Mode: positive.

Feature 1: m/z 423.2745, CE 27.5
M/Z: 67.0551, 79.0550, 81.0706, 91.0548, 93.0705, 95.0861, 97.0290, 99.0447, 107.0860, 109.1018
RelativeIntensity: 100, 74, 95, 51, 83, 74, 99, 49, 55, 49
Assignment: Composition C24H39O6+; not identified further.
Peak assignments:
  m/z 67.0551 C5H7+
  m/z 79.0550 C6H7+
  m/z 81.0706 C6H9+
  m/z 91.0548 C7H7+
  m/z 93.0705 C7H9+
  m/z 95.0861 C7H11+
  m/z 97.0290 C5H5O2+
  m/z 99.0447 C5H7O2+
  m/z 107.0860 C8H11+
  m/z 109.1018 C8H13+

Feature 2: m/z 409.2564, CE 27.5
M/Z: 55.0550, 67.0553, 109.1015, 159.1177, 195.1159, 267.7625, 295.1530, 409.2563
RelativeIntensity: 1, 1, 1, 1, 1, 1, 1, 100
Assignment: No annotation.

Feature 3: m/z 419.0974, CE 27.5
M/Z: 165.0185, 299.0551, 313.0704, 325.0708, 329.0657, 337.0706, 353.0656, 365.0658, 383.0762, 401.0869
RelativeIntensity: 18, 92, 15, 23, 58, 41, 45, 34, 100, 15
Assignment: Composition C20H19O10+; not identified further. Likely class: Flavonoids.
Peak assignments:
  m/z 165.0185 C8H5O4+
  m/z 299.0551 C16H11O6+
  m/z 313.0704 C17H13O6+
  m/z 325.0708 C18H13O6+
  m/z 329.0657 C17H13O7+
  m/z 337.0706 C19H13O6+
  m/z 353.0656 C19H13O7+
  m/z 365.0658 C20H13O7+
  m/z 383.0762 C20H15O8+
  m/z 401.0869 C20H17O9+

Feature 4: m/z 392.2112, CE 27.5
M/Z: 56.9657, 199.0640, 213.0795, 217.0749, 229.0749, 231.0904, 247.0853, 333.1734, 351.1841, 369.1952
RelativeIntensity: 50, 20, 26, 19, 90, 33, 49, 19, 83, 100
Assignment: Unassigned.

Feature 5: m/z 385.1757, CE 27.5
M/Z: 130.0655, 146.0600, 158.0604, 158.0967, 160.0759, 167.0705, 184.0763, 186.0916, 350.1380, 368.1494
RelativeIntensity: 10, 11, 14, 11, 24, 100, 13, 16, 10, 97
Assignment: Composition C21H25N2O5+; not identified further.
Peak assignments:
  m/z 130.0655 C9H8N+
  m/z 146.0600 C9H8NO+
  m/z 158.0604 C10H8NO+
  m/z 158.0967 C11H12N+
  m/z 160.0759 C10H10NO+
  m/z 167.0705 C9H11O3+
  m/z 184.0763 C12H10NO+
  m/z 186.0916 C12H12NO+
  m/z 368.1494 C21H22NO5+

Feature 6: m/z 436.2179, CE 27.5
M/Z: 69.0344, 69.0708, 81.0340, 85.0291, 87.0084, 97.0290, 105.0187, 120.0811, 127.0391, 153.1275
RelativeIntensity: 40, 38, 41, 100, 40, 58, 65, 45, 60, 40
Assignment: Composition C19H34NO10+; not identified further.
Peak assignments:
  m/z 69.0344 C4H5O+
  m/z 69.0708 C5H9+
  m/z 81.0340 C5H5O+
  m/z 85.0291 C4H5O2+
  m/z 87.0084 C3H3O3+
  m/z 97.0290 C5H5O2+
  m/z 105.0187 C3H5O4+
  m/z 127.0391 C6H7O3+
  m/z 153.1275 C10H17O+

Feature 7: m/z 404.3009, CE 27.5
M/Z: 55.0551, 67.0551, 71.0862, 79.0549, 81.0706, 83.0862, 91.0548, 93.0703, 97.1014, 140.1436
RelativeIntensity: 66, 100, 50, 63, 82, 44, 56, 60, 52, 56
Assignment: Composition C21H42NO6+; not identified further.
Peak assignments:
  m/z 55.0551 C4H7+
  m/z 67.0551 C5H7+
  m/z 71.0862 C5H11+
  m/z 79.0549 C6H7+
  m/z 81.0706 C6H9+
  m/z 83.0862 C6H11+
  m/z 91.0548 C7H7+
  m/z 93.0703 C7H9+
  m/z 97.1014 C7H13+

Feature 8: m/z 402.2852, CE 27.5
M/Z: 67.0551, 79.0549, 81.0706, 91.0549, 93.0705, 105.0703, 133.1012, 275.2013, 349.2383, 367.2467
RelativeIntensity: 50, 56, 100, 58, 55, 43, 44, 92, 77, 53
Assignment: C21H40NO6+; most likely C21H36O6 as [M+NH4]+. No structure assigned.
Peak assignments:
  m/z 67.0551 C5H7+
  m/z 79.0549 C6H7+
  m/z 81.0706 C6H9+
  m/z 91.0549 C7H7+
  m/z 93.0705 C7H9+
  m/z 105.0703 C8H9+
  m/z 133.1012 C10H13+
  m/z 275.2013 C18H27O2+
  m/z 349.2383 C21H33O4+

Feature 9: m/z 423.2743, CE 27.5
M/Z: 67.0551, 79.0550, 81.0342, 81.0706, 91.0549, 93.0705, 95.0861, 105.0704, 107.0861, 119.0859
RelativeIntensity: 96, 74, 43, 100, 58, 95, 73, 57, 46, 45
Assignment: Composition C24H39O6+; not identified further.
Peak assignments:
  m/z 67.0551 C5H7+
  m/z 79.0550 C6H7+
  m/z 81.0342 C5H5O+
  m/z 81.0706 C6H9+
  m/z 91.0549 C7H7+
  m/z 93.0705 C7H9+
  m/z 95.0861 C7H11+
  m/z 105.0704 C8H9+
  m/z 107.0861 C8H11+
  m/z 119.0859 C9H11+

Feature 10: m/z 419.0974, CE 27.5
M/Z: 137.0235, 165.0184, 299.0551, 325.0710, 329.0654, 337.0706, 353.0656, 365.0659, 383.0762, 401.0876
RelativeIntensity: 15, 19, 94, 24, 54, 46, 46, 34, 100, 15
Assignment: Composition C20H19O10+; not identified further.
Peak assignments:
  m/z 137.0235 C7H5O3+
  m/z 165.0184 C8H5O4+
  m/z 299.0551 C16H11O6+
  m/z 325.0710 C18H13O6+
  m/z 329.0654 C17H13O7+
  m/z 337.0706 C19H13O6+
  m/z 353.0656 C19H13O7+
  m/z 365.0659 C20H13O7+
  m/z 383.0762 C20H15O8+
  m/z 401.0876 C20H17O9+

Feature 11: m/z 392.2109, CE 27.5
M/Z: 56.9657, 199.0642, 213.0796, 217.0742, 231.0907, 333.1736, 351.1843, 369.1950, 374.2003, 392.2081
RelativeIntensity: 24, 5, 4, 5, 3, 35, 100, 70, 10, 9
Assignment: No annotation.

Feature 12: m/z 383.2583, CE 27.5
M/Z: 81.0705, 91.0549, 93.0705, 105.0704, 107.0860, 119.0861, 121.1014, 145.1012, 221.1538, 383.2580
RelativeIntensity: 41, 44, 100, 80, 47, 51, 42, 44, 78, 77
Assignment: C25H35O3+; most likely C25H34O3 as [M+H]+. No structure assigned.
Chance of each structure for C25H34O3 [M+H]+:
  0.25 5,6-epoxy-3-hydroxy-5,6-dihydro-12'-apo-beta-caroten-12'-al, CC(C=O)=CC=CC=C(C)C=CC=C(C)C=CC12OC1(C)CC(O)CC2(C)C
  0.04 CC(C=O)=CC=CC=C(C)C=CC=C(C)C=C=C1C(C)(C)CC(O)CC1(C)O
  0.03 CC(C=CC=C(C)C=CC1=C(C)C(=O)C(O)CC1(C)C)=CC=CC=C(C)CO (in silico)
  0.68 none of these
Peak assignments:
  m/z 81.0705 C6H9+
  m/z 91.0549 C7H7+
  m/z 93.0705 C7H9+
  m/z 105.0704 C8H9+
  m/z 107.0860 C8H11+
  m/z 119.0861 C9H11+
  m/z 121.1014 C9H13+
  m/z 145.1012 C11H13+
  m/z 221.1538 C14H21O2+
  m/z 383.2580 C25H35O3+ (precursor)

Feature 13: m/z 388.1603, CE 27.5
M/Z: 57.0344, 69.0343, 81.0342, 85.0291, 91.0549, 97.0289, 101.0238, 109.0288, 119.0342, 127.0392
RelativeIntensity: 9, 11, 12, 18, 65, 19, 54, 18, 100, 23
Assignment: C17H26NO9+; most likely C17H22O9 as [M+NH4]+. No structure assigned.
Chance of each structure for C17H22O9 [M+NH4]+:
  0.15 COC(=O)CC(=O)OCC1OC(OCc2ccccc2)C(O)C(O)C1O (in silico)
  0.85 none of these
Peak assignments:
  m/z 57.0344 C3H5O+
  m/z 69.0343 C4H5O+
  m/z 81.0342 C5H5O+
  m/z 85.0291 C4H5O2+
  m/z 91.0549 C7H7+
  m/z 97.0289 C5H5O2+
  m/z 101.0238 C4H5O3+
  m/z 109.0288 C6H5O2+
  m/z 119.0342 C4H7O4+
  m/z 127.0392 C6H7O3+

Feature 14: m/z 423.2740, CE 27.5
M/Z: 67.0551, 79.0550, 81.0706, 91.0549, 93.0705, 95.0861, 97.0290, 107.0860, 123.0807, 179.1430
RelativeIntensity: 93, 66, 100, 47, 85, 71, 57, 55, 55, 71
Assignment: Composition C24H39O6+; not identified further.
Peak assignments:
  m/z 67.0551 C5H7+
  m/z 79.0550 C6H7+
  m/z 81.0706 C6H9+
  m/z 91.0549 C7H7+
  m/z 93.0705 C7H9+
  m/z 95.0861 C7H11+
  m/z 97.0290 C5H5O2+
  m/z 107.0860 C8H11+
  m/z 123.0807 C8H11O+
  m/z 179.1430 C12H19O+

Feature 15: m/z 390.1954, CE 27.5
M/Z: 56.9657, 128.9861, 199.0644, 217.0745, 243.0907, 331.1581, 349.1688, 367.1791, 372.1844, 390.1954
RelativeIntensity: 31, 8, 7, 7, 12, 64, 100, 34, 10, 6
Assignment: No annotation.

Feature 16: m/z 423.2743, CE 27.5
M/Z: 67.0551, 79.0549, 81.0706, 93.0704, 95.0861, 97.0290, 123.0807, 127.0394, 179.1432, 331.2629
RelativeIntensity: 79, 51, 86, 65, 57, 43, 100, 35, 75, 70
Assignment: Composition C24H39O6+; not identified further.
Peak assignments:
  m/z 67.0551 C5H7+
  m/z 79.0549 C6H7+
  m/z 81.0706 C6H9+
  m/z 93.0704 C7H9+
  m/z 95.0861 C7H11+
  m/z 97.0290 C5H5O2+
  m/z 123.0807 C8H11O+
  m/z 127.0394 C6H7O3+
  m/z 179.1432 C12H19O+
  m/z 331.2629 C22H35O2+

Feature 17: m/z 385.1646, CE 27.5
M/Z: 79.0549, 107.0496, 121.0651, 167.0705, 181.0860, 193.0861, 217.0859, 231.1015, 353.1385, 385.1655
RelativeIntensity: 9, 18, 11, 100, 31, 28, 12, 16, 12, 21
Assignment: Composition C22H25O6+; not identified further.
Peak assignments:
  m/z 79.0549 C6H7+
  m/z 107.0496 C7H7O+
  m/z 121.0651 C8H9O+
  m/z 167.0705 C9H11O3+
  m/z 181.0860 C10H13O3+
  m/z 193.0861 C11H13O3+
  m/z 217.0859 C13H13O3+
  m/z 231.1015 C14H15O3+
  m/z 353.1385 C21H21O5+
  m/z 385.1655 C22H25O6+ (precursor)

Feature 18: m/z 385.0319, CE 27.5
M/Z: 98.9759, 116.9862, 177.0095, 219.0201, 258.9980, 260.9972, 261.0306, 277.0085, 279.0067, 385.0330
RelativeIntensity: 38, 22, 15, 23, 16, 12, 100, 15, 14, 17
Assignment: Unassigned.

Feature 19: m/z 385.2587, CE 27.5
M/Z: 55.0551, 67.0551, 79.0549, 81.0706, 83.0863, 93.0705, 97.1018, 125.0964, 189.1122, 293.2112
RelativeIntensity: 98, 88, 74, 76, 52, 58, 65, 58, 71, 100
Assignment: Composition C21H37O6+; not identified further.
Peak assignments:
  m/z 55.0551 C4H7+
  m/z 67.0551 C5H7+
  m/z 79.0549 C6H7+
  m/z 81.0706 C6H9+
  m/z 83.0863 C6H11+
  m/z 93.0705 C7H9+
  m/z 97.1018 C7H13+
  m/z 125.0964 C8H13O+
  m/z 189.1122 C9H17O4+
  m/z 293.2112 C18H29O3+

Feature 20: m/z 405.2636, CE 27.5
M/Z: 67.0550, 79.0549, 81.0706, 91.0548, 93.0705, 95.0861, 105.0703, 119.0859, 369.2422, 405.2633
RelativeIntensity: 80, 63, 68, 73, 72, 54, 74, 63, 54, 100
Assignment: Composition C24H37O5+; not identified further.
Peak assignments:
  m/z 67.0550 C5H7+
  m/z 79.0549 C6H7+
  m/z 81.0706 C6H9+
  m/z 91.0548 C7H7+
  m/z 93.0705 C7H9+
  m/z 95.0861 C7H11+
  m/z 105.0703 C8H9+
  m/z 119.0859 C9H11+
  m/z 369.2422 C24H33O3+
  m/z 405.2633 C24H37O5+ (precursor)

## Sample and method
Source given for the study: Phyllostachys edulis
Mass spectrometer: Q Exactive
Title: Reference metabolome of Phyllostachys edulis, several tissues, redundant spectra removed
